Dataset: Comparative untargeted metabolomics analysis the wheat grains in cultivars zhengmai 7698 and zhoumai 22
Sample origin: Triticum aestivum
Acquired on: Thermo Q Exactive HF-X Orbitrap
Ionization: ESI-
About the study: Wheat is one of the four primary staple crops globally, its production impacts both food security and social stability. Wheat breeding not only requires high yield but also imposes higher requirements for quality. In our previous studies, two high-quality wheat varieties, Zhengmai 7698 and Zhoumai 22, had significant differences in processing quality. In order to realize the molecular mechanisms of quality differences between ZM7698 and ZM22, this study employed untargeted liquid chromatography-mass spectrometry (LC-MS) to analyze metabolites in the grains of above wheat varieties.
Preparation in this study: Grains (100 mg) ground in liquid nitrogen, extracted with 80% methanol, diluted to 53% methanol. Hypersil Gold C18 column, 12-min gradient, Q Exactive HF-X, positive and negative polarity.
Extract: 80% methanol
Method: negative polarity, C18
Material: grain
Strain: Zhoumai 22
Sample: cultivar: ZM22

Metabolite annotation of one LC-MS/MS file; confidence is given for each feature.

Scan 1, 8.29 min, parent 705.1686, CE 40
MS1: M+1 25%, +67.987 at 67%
529.7034,20 507.9486,17 [C16H6F3NO13P-] 499.9019,17 449.3457,17 430.1897,17 428.9169,17 301.0161,32 300.9744,100 260.2184,22 112.9851,28 [C2F3O2-] 101.9478,15 59.0047,16
ID: Formula C29H34F3N2O13P ([M-H]-), rings plus double bonds: 13. No structure assigned.

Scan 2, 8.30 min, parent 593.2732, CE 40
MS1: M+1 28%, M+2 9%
593.2738,100 [C27H46O12P- (precursor)] 315.0536,9 300.9808,12 277.2169,32 241.0116,19 238.9922,4 223.0030,7 174.9571,6 152.9952,67 [C3H6O5P-] 112.9867,4 [C4HO4-] 96.9698,4 [H2O4P-] 78.9579,31 [O3P-] 65.9190,4 59.8888,4
ID: [M-H]- of LPI 18:3, C27H47O12P (rule-based lipid annotation). Double-bond position and branching are not determined.

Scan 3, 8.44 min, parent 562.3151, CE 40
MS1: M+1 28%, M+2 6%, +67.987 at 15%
502.2942,72 314.9723,1 301.0128,2 300.9709,3 277.2173,100 277.1696,2 242.0826,3 224.0703,1 213.7584,18 168.0436,1 152.9962,1 78.9580,6 [O3P-]
ID: Level 3: LPC 18:3 | C26H48NO7P | [M+HCOO]-.

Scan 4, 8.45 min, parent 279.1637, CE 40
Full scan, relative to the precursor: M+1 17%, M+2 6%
279.1633,100 [C13H27O4S- (precursor)] 259.0036,4 238.9973,5 218.9886,2 211.0010,2 190.9943,2 148.9564,1 120.9612,1 107.9406,1 101.9379,1 96.9589,73 [HO4S-] 65.0631,1
ID: C13H27O4S-; most likely C13H28O4S as [M-H]-. No structure assigned. Likely class: Organic sulfuric acids and derivatives.
Chance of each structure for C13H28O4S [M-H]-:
tridecyl hydrogen sulfate, CCCCCCCCCCCCCOS(=O)(=O)O 0.19
2-methyldodecyl hydrogen sulfate, CCCCCCCCCCC(C)COS(=O)(=O)O 0.03
none of these 0.78

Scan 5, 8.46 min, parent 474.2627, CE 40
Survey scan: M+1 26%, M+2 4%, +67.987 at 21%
474.2628,100 [C23H41NO7P- (precursor)] 301.0162,1 300.9743,3 277.2174,96 214.0479,3 196.0374,12 [C5H11NO5P-] 171.0056,10 [C3H8O6P-] 152.9951,10 [C3H6O5P-] 140.0106,6 [C2H7NO4P-] 96.9683,4 [H2O4P-] 78.9579,51 [O3P-] 59.0124,1
ID: Fragments are those of a lysophosphatidylethanolamine. Mass fits LPE 18:3, C23H42NO7P, as [M-H]-.

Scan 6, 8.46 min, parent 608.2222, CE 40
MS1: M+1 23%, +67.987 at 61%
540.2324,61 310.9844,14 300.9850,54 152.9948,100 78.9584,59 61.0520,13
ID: Unassigned.

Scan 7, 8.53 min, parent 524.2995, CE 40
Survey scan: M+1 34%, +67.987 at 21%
464.2781,100 301.0081,16 300.9661,8 239.2016,88 224.0721,8 78.9584,11 [O3P-] 64.9175,5 54.9334,4
ID: [M+HCOO]- of LPC 15:1, C23H46NO7P (rule-based lipid annotation).

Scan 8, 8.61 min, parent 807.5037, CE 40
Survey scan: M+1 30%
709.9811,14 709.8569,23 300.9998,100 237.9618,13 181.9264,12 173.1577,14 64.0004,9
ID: No confident match or formula.

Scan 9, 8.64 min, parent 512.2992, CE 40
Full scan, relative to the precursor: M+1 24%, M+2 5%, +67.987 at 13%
512.3052,2 474.0637,1 452.2784,100 452.2086,3 300.9982,7 242.0817,2 241.0110,2 227.2013,90 227.1781,3 224.0701,5 [C14H10NO2-] 168.0437,3 152.9962,2 102.9564,2 101.8894,1 78.9577,10 [O3P-]
ID: Fragments are those of a lysophosphatidylcholine. Mass fits LPC 14:0, C22H46NO7P, as [M+HCOO]-.

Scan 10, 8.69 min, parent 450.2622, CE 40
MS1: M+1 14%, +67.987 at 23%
450.2625,100 [C21H41NO7P- (precursor)] 392.4516,3 300.9854,10 253.2171,79 253.1893,3 215.2740,15 196.0395,6 171.0056,16 [C3H8O6P-] 152.9947,16 [C3H6O5P-] 140.0117,5 [C2H7NO4P-] 104.0764,2 96.9691,5 [H2O4P-] 78.9578,55 [O3P-] 50.0287,3
ID: Fragments are those of a lysophosphatidylethanolamine. Mass fits LPE 16:1, C21H42NO7P, as [M-H]-.

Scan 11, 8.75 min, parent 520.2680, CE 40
520.2673,14 [C24H43NO9P- (precursor)] 433.2361,32 382.3459,2 316.9504,1 301.0049,7 300.9624,2 248.9637,4 180.9742,2 171.0073,4 170.9924,1 152.9950,100 [C3H6O5P-] 152.9747,2 150.9809,2 112.9846,9 97.0909,1 96.9688,5 [H2O4P-] 83.8848,1 78.9579,31 [O3P-]
ID: Tentative: LPS 18:2 (C24H44NO9P, [M-H]-). (lysophosphatidylserine)

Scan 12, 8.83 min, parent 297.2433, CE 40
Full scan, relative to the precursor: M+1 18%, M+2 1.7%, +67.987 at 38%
297.2435,100 [C18H33O3- (precursor)] 295.2303,1 279.2329,9 276.9931,1 256.9875,1 251.2401,1 228.9923,1 171.1019,4 [C9H15O3-] 160.9773,1 155.1070,2 [C9H15O2-] 149.0104,1 132.9814,1 127.1131,1 92.9275,1 71.0495,1
ID: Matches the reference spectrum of FA 18:1+1O. Formula C18H34O3, ion [M-H]-, structure CCCCCCCCC1OC1CCCCCCCC(=O)O. In shorthand, FA 18:1;O. Belongs to Fatty Acyls.

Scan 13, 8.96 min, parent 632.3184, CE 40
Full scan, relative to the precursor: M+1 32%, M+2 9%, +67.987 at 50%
585.0731,6 301.0173,11 300.9765,27 242.7468,5 129.9027,5 112.9845,100 [C2H2NaO4-]
ID: Ion formula C28H52NNaO11P-; adduct and structure open. This ion alone may not settle the call.

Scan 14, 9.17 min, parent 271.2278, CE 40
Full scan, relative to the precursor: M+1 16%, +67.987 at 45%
271.2277,100 [C16H31O3- (precursor)] 250.9952,1 202.9939,1 186.9996,1 167.9613,1 59.0126,73 [C2H3O2-]
ID: Ion formula C16H31O3-; adduct and structure open. Likely class: Fatty Acyls.

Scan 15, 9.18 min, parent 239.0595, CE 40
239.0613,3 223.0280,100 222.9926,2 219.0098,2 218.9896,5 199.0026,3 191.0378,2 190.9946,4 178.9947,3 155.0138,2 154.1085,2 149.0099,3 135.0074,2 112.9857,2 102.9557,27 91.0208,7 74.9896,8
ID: No confident match or formula.

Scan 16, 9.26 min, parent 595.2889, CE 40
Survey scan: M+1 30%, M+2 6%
595.2895,100 [C27H48O12P- (precursor)] 415.2274,4 315.0498,5 [C16H11O7-] 301.0161,2 300.9741,4 [C10H6O9P-] 279.2330,51 246.8685,1 241.0369,2 241.0117,21 223.0014,1 214.1927,17 202.2259,1 152.9950,40 [C3H6O5P-] 96.9685,9 [H2O4P-] 86.9777,1 78.9579,34 [O3P-]
ID: Level 3: LPI 18:2 | C27H49O12P | [M-H]-.

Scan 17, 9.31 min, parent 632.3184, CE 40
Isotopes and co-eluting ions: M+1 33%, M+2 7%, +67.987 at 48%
397.3815,6 304.3546,6 304.3130,6 300.9945,18 215.9508,57 170.9655,6 112.9845,100 [C2H2NaO4-] 85.0483,6 81.9644,6 79.0992,5 60.9115,6 57.9613,5
ID: Ion formula C28H52NNaO11P-; adduct and structure open. This ion alone may not settle the call.

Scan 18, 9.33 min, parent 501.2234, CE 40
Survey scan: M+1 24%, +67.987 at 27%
477.6835,2 433.2358,55 300.9954,20 259.2000,2 171.0075,3 160.9781,3 152.9949,100 150.9798,3 105.0276,2 96.9691,5 [H2O4P-] 78.9579,46 [O3P-] 53.9617,2
ID: [M-H+HCOONa]- of LPA 18:2, C21H39O7P. This ion alone may not settle the call.

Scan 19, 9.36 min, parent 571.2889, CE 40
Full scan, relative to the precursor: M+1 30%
571.2889,100 [C25H48O12P- (precursor)] 315.0529,6 300.9892,20 255.2330,47 241.0116,11 223.0035,5 157.9319,2 152.9948,58 [C3H6O5P-] 96.9691,4 [H2O4P-] 78.9579,25 [O3P-] 67.9680,2
ID: LPI 16:0, C25H49O12P, [M-H]-; lysophosphatidylinositol by its class-specific fragments.

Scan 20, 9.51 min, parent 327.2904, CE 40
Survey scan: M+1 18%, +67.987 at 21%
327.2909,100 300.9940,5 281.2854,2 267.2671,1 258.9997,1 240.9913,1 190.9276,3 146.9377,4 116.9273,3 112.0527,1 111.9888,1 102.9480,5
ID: No annotation.

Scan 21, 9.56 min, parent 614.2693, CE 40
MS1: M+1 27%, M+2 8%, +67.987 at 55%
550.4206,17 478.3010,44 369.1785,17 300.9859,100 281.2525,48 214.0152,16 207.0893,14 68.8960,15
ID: Unassigned.

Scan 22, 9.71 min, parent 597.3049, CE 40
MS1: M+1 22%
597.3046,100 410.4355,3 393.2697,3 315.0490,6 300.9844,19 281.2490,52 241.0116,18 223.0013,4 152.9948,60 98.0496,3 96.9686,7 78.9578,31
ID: Unknown.
